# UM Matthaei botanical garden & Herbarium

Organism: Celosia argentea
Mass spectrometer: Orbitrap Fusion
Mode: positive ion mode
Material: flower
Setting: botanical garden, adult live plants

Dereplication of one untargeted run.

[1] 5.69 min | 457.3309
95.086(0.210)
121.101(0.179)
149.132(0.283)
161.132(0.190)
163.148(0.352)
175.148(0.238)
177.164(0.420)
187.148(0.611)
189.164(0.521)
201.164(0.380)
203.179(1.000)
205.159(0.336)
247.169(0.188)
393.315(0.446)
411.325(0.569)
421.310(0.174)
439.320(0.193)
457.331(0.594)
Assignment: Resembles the [M+H]+ spectrum of Maslinic acid (CC1(C)CCC2(C(=O)O)CCC3(C)C(=CCC4C5(C)CC(O)C(O)C(C)(C)C5CCC43C)C2C1, m/z 473.3625); the precursor differs by -CH4. Ion C29H45O4+, neutral C29H44O4. The scaffold is a hypothesis.
Peaks:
  95.086 C7H11+
  121.101 C9H13+
  149.132 C11H17+
  161.132 C12H17+
  163.148 C12H19+
  175.148 C13H19+
  177.164 C13H21+
  187.148 C14H19+
  189.164 C14H21+
  201.164 C15H21+
  203.179 C15H23+
  205.159 C14H21O+
  393.315 C28H41O+ loss of CH2O2 + H2O
  411.325 C28H43O2+ loss of CH2O2
  421.310 C29H41O2+ loss of 2 H2O
  457.331 C29H45O4+ precursor

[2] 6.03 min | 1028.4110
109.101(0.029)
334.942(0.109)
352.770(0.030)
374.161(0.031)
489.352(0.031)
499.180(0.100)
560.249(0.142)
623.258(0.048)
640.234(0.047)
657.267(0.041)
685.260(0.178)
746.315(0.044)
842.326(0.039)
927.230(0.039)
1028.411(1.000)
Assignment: No confident match or formula.

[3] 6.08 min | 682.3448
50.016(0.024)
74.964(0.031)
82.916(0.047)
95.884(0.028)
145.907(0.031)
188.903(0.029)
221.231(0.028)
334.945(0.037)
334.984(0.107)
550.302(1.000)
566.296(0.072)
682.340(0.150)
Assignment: No confident match or formula.

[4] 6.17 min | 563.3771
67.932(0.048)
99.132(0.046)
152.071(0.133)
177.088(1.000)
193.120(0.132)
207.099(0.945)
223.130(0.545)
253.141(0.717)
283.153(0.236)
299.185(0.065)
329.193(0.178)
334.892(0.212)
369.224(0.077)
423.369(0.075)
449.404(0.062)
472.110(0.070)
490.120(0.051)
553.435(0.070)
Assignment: No annotation.

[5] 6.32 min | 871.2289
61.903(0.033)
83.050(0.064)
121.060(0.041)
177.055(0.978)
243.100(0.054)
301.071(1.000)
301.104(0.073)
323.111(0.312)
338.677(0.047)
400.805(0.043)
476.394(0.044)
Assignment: Unknown.

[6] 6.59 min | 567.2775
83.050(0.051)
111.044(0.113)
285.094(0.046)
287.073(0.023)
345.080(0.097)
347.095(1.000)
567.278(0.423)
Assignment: C27H44NaO11+; most likely C27H44O11 as [M+Na]+. No structure assigned.
Peaks:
  83.050 C5H7O+
  111.044 C6H7O2+
  285.094 C11H18NaO7+
  345.080 C12H18NaO10+
  347.095 C12H20NaO10+
  567.278 C27H44NaO11+ precursor

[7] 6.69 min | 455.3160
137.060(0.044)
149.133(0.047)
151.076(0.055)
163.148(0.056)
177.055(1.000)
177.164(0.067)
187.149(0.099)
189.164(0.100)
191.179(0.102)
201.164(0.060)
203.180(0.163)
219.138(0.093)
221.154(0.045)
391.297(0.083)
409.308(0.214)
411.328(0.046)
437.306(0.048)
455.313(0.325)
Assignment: Composition C29H43O4+; not identified further. May be an in-source fragment.
Peaks:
  137.060 C8H9O2+
  149.133 C11H17+
  151.076 C9H11O2+
  163.148 C12H19+
  177.055 C10H9O3+
  177.164 C13H21+
  187.149 C14H19+
  189.164 C14H21+
  191.179 C14H23+
  201.164 C15H21+
  203.180 C15H23+
  219.138 C14H19O2+
  221.154 C14H21O2+
  437.306 C29H41O3+ loss of H2O
  455.313 C29H43O4+ precursor
